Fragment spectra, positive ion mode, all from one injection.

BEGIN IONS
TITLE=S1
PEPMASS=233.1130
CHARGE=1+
198.076 199 C9H12NO4+
187.108 424 C8H15N2O3+
173.092 145 C7H13N2O3+
152.070 262 C8H10NO2+
127.086 182 C6H11N2O+
118.086 462 C5H12NO2+
88.039 326 C3H6NO2+
86.097 999 C5H12N+
74.060 158 C3H8NO+
72.081 450 C4H10N+
END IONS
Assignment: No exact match. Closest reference: aspartylleucine, CC(C)CC(NC(=O)C(N)CC(=O)O)C(=O)O ([M+H]+ 247.1288), shifted by -14.0157 (-CH2). Formula C9H16N2O5, [M+H]+. Likely change: one CH2 fewer (demethylated form or lower homolog). Treat the relationship as a lead only. Elutes at 89 s. Energy setting: 30.

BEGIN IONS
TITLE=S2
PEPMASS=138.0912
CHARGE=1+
121.065 999 C8H9O+
93.070 66 C7H9+
END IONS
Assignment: The ion is C8H12NO+. Elutes at 85 s. Energy setting: 30.

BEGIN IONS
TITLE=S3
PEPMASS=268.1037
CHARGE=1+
152.057 999 C5H6N5O+ (*n1cnc2c(O)nc(=N)[nH]c21)
137.046 88
END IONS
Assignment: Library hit: 2'-Deoxyguanosine; C10H13N5O4; [M+H]+; N=c1nc(O)c2ncn(C3CC(O)C(CO)O3)c2[nH]1. Elutes at 96 s. Energy setting: 30.

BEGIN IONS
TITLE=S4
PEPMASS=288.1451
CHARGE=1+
151.062 999 C6H7N4O+
138.091 445 C8H12NO+
122.068 43
121.065 903 C8H9O+
84.081 41 C5H10N+
70.066 61 C4H8N+
69.051 49
END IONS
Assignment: Formula C14H17N5O2 ([M+H]+), rings plus double bonds: 9. No structure assigned. Elutes at 92 s. Energy setting: 30.

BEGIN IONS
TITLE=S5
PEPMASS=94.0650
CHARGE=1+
94.065 999 C6H8N+ (precursor)
90.880 8
81.034 11
77.039 16 C6H5+
67.055 37 C5H7+
64.078 9
53.039 76 C4H5+
END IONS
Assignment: The ion is C6H8N+. Elutes at 88 s. Energy setting: 30.

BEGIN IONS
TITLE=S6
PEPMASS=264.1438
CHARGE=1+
246.134 929 C11H20NO5+
228.123 546 C11H18NO4+
218.139 322 C10H20NO4+
200.128 999 C10H18NO3+
186.059 110
182.118 223 C10H16NO2+
146.027 79
131.058 104
98.096 101 C6H12N+
86.097 287 C5H12N+
END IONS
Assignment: Ion C11H22NO6+, likely [M+H]+ of C11H21NO6; structure open. Elutes at 96 s. Energy setting: 30.
Chance of each structure for C11H21NO6 [M+H]+: 19% CC(C)CC(NCC(=O)C(O)C(O)CO)C(=O)O; 11% CC(C)CC(NCC1(O)OCC(O)C1O)C(=O)O (in silico); 4% CCC(C)C(NCC(=O)C(O)C(O)CO)C(=O)O; 66% other

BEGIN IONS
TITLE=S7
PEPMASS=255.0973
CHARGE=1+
139.050 999 C6H7N2O2+
121.040 79 C6H5N2O+
117.055 167 C5H9O3+
99.044 63 C5H7O2+
END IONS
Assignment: The ion is C11H15N2O5+. Elutes at 86 s. Energy setting: 30.

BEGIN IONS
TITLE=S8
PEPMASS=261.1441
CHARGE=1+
261.144 75 C11H21N2O5+ (precursor)
243.134 165 C11H19N2O4+
197.128 327 C10H17N2O2+
148.060 190 C5H10NO4+
132.101 135 C6H14NO2+
130.049 62 C5H8NO3+
102.055 59 C4H8NO2+
86.097 999 C5H12N+
84.081 89 C5H10N+
84.044 226 C4H6NO+
END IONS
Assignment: Ion C11H21N2O5+, likely [M+H]+ of C11H20N2O5; structure open. Elutes at 95 s. Energy setting: 30.
Chance of each structure for C11H20N2O5 [M+H]+: 13% Glu-Leu, CC(C)CC(NC(=O)C(N)CCC(=O)O)C(=O)O; 10% glutamylisoleucine, CCC(C)C(NC(=O)C(N)CCC(=O)O)C(=O)O; 77% other

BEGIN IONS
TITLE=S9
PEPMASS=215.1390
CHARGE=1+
215.139 122 C10H19N2O3+ (precursor)
72.081 999 C4H10N+
END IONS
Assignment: Ion C10H19N2O3+, likely [M+H]+ of C10H18N2O3; structure open. Elutes at 84 s. Energy setting: 30.

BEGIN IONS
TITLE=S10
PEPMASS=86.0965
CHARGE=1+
86.097 960 C5H12N+ (precursor)
69.070 999 C5H9+
58.066 111 C3H8N+
57.058 267
56.050 86 C3H6N+
END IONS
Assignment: The ion is C5H12N+. May be an in-source fragment. Elutes at 84 s. Energy setting: 30.

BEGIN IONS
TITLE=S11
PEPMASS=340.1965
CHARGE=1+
209.102 414 C8H17O6+
191.091 47 C8H15O5+
163.096 131 C7H15O4+
132.102 999 C6H14NO2+
121.065 66 C8H9O+
103.039 82 C4H7O3+
89.060 58 C4H9O2+
87.044 83 C4H7O2+
86.097 956 C5H12N+
END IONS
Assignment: Best ion formula, uncertain: C14H30NO8+. Elutes at 97 s. Energy setting: 30.

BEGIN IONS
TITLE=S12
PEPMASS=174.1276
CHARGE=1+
174.128 999 C12H16N+ (precursor)
159.104 43 C11H13N+•
156.065 54
132.081 164 C9H10N+
129.102 98
128.070 50
118.086 119
118.065 65 C8H8N+
88.022 50
72.081 141 C4H10N+
END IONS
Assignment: The ion is C12H16N+. Elutes at 98 s. Energy setting: 30.
Chance of each structure for C12H15N [M+H]+: 31% 2,2,4-Trimethyl-1,2-dihydroquinoline, CC1=CC(C)(C)Nc2ccccc21; 69% other

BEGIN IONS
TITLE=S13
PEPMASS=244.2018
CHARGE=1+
244.202 999 C12H26N3O2+ (precursor)
227.175 65 C12H23N2O2+
208.096 48
198.124 92
128.107 95 C7H14NO+
114.091 521 C6H12NO+
100.076 948 C5H10NO+
86.060 47 C4H8NO+
84.081 88 C5H10N+
END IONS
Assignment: The ion is C12H26N3O2+. Likely class: Carboxylic acids and derivatives. Elutes at 97 s. Energy setting: 30.

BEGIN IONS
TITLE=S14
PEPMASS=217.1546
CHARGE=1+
217.155 428 C10H21N2O3+ (precursor)
154.123 93 C9H16NO+
147.113 319 C6H15N2O2+ (*NC(CCCCN)C(=O)O)
130.086 466 C6H12NO2+ (*C(CCCCN)C(=O)O)
129.102 945 C6H13N2O+
121.065 87
116.071 314 C5H10NO2+
84.081 999 C5H10N+
71.050 133 C4H7O+ (*C(=O)CCC)
70.066 80 C4H8N+
END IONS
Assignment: Lys-C4:0, C10H20N2O3, [M+H]+, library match (level 2). SMILES CCCC(=O)NC(CCCCN)C(=O)O. Elutes at 92 s. Energy setting: 30.

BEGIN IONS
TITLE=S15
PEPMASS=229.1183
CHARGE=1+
229.121 161 C10H17N2O4+ (precursor)
183.113 999 C9H15N2O2+
142.086 174 C7H12NO2+
138.091 77 C8H12NO+
118.086 683 C5H12NO2+
116.071 561 C5H10NO2+
86.097 430 C5H12N+
84.045 876 C4H6NO+
72.081 999 C4H10N+
70.066 280 C4H8N+
END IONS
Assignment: The ion is C10H17N2O4+. May be an in-source fragment. Elutes at 92 s. Energy setting: 30.

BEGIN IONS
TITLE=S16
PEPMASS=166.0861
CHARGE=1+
120.081 999 C8H10N+
END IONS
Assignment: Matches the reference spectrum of Phenylalanine. Formula C9H11NO2, ion [M+H]+, structure NC(Cc1ccccc1)C(=O)O. Elutes at 90 s. Energy setting: 30.

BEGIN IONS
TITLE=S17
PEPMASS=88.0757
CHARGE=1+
88.076 999 C4H10NO+ (precursor)
72.081 46
71.050 130 C4H7O+
70.066 998 C4H8N+
61.029 73
53.039 58 C4H5+
END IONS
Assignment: The ion is C4H10NO+. Elutes at 83 s. Energy setting: 30.

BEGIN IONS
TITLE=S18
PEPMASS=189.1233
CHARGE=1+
144.102 126 C7H14NO2+
143.118 608 C7H15N2O+
132.102 506 C6H14NO2+
130.050 75 C5H8NO3+
126.091 75 C7H12NO+
118.086 136 C5H12NO2+
86.097 999 C5H12N+
84.081 67 C5H10N+
75.056 153 C2H7N2O+
72.082 169 C4H10N+
END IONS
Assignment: Ion C8H17N2O3+, likely [M+H]+ of C8H16N2O3; structure open. Likely class: Carboxylic acids and derivatives. Elutes at 93 s. Energy setting: 30.
Chance of each structure for C8H16N2O3 [M+H]+: 15% Gly-Ile, CCC(C)C(NC(=O)CN)C(=O)O; 12% Gly-Leu, CC(C)CC(NC(=O)CN)C(=O)O; 73% other

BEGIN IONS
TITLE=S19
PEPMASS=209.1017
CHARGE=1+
192.066 225
163.096 375 C7H15O4+
150.055 306
103.076 251 C5H11O2+
103.039 999 C4H7O3+
89.060 480 C4H9O2+
87.044 915 C4H7O2+
84.081 128
77.060 144 C3H9O2+
59.050 361 C3H7O+
END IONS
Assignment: Level 4: C8H17O6+. Elutes at 95 s. Energy setting: 30.

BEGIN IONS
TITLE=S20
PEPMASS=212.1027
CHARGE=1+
212.104 440 C9H14N3O3+ (precursor)
195.111 103
195.076 999 C9H11N2O3+
194.081 54
176.070 46
166.098 209 C8H12N3O+
153.066 133 C7H9N2O2+
125.071 335 C6H9N2O+
70.066 67 C4H8N+
END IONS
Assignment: The ion is C9H14N3O3+. Likely class: Carboxylic acids and derivatives. Elutes at 95 s. Energy setting: 30.

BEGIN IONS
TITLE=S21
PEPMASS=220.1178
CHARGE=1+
220.118 337 C9H18NO5+ (precursor)
202.107 366 C9H16NO4+
184.097 225 C9H14NO3+
175.086 874
158.060 398
157.076 149
130.065 242 C9H8N+
124.076 127 C7H10NO+
116.034 168 C4H6NO3+ (*C(=O)NCCC(=O)O)
90.055 999 C3H8NO2+
END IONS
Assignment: [M+H]+ of C9H17NO5: pantothenic acid, CC(C)(CO)C(O)C(=O)NCCC(=O)O. Elutes at 86 s. Energy setting: 30.
Chance of each structure for C9H17NO5 [M+H]+: 93% pantothenic acid, CC(C)(CO)C(O)C(=O)NCCC(=O)O; 7% other

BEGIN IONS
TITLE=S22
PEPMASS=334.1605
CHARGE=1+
316.151 125 C13H22N3O6+
215.103 476 C9H15N2O4+
187.108 999 C8H15N2O3+
169.098 66 C8H13N2O2+
142.087 183 C7H12NO2+
127.087 104 C6H11N2O+
120.066 130 C4H10NO3+
88.039 94 C3H6NO2+
86.097 54 C5H12N+
72.081 409 C4H10N+
END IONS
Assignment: Ion C13H24N3O7+, likely [M+H]+ of C13H23N3O7; structure open. Elutes at 93 s. Energy setting: 30.
Chance of each structure for C13H23N3O7 [M+H]+: 49% Asp-Val-Thr, CC(C)C(NC(=O)C(N)CC(=O)O)C(=O)NC(C(=O)O)C(C)O; 51% other

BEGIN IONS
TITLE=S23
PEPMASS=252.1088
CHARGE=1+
252.109 59 C10H14N5O3+ (precursor)
136.062 999 C5H6N5+ protonated adenine
117.055 94 C5H9O3+ (*C1CC(O)C(CO)O1)
98.984 52
END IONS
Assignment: Deoxyadenosine, C10H13N5O3, [M+H]+, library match (level 2). SMILES Nc1ncnc2c1ncn2C1CC(O)C(CO)O1. Elutes at 87 s. Energy setting: 30.

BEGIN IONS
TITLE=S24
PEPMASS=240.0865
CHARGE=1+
240.087 999 C11H14NO5+ (precursor)
222.076 32 C11H12NO4+
195.123 74
194.081 497 C10H12NO3+
150.055 255 C8H8NO2+
140.034 189 C6H6NO3+
133.086 32
123.068 101 C7H9NO+•
101.060 40 C5H9O2+
89.060 63 C4H9O2+
END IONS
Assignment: Ion C11H14NO5+, likely [M+H]+ of C11H13NO5; structure open. Elutes at 84 s. Energy setting: 30.

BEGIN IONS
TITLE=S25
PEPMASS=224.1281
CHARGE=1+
224.128 999 C12H18NO3+ (precursor)
200.972 68
165.055 386 C9H9O3+
162.055 460 C9H8NO2+
155.974 60
121.065 205 C8H9O+
93.070 338 C7H9+
79.055 117 C6H7+
60.081 85 C3H10N+
58.066 134 C3H8N+
END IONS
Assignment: The ion is C12H18NO3+. Elutes at 86 s. Energy setting: 30.

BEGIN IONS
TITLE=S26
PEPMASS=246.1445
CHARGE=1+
229.118 594 C10H17N2O4+
228.135 999 C10H18N3O3+
183.113 929 C9H15N2O2+
138.055 313 C7H8NO2+
118.086 532 C5H12NO2+
116.070 125 C5H10NO2+
86.097 897 C5H12N+
84.045 588 C4H6NO+
83.061 400 C4H7N2+
72.081 520 C4H10N+
END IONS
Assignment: Ion C10H20N3O4+, likely [M+H]+ of C10H19N3O4; structure open. Elutes at 87 s. Energy setting: 30.
Chance of each structure for C10H19N3O4 [M+H]+: 45% Glutaminyl-Valine, CC(C)C(NC(=O)C(N)CCC(N)=O)C(=O)O; 55% other

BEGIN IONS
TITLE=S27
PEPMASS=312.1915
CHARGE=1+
175.108 70 C7H15N2O3+
138.091 530 C8H12NO+
129.102 47 C6H13N2O+
122.068 63
121.065 999 C8H9O+
118.087 42 C5H12NO2+
END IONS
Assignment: Best formula C15H25N3O4 as [M+H]+; not identified further. Elutes at 91 s. Energy setting: 30.

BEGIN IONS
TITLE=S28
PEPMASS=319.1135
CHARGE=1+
319.114 207 C12H19N2O8+ (precursor)
301.102 124 C12H17N2O7+
259.093 79 C10H15N2O6+
214.071 198 C9H12NO5+
172.060 140 C7H10NO4+
168.066 127 C8H10NO3+
148.061 329 C5H10NO4+
130.050 999 C5H8NO3+
102.055 367 C4H8NO2+
84.045 438 C4H6NO+
END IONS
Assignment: Ion C12H19N2O8+, likely [M+H]+ of C12H18N2O8; structure open. Likely class: Carboxylic acids and derivatives. Elutes at 92 s. Energy setting: 30.
Chance of each structure for C12H18N2O8 [M+H]+: 19% CC(=O)NC(CCC(=O)NC(CCC(=O)O)C(=O)O)C(=O)O (in silico); 4% CC(=O)NC(CCC(=O)O)C(=O)NC(CCC(=O)O)C(=O)O; 77% other

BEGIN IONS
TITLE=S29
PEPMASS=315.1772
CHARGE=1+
315.178 999 C12H23N6O4+ (precursor)
298.150 197 C12H20N5O4+
272.171 471 C11H22N5O3+
255.097 97 C9H13N5O4+•
239.103 140
218.125 150 C7H16N5O3+
200.114 153 C7H14N5O2+
175.119 170 C6H15N4O2+
116.070 197 C5H10NO2+
70.066 315 C4H8N+
END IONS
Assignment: Ion C12H23N6O4+, likely [M+H]+ of C12H22N6O4; structure open. Elutes at 95 s. Energy setting: 30.

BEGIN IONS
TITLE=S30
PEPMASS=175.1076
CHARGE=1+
158.060 92
134.081 93
130.086 211 C6H12NO2+
130.065 81
129.102 668 C6H13N2O+
118.086 615 C5H12NO2+
88.076 104
72.081 999 C4H10N+
71.050 118
70.066 238 C4H8N+
END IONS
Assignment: [M+H]+ of C7H14N2O3. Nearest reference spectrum Gly-Val, CC(C)C(NC(=O)CN)C(=O)O; the fit is partial, so an isomer is as likely. Could also be CC(CC(N)=O)NC(C)C(=O)O. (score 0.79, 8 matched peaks). Elutes at 87 s. Energy setting: 30.

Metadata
Instrument: Thermo Scientific Q Exactive Plus
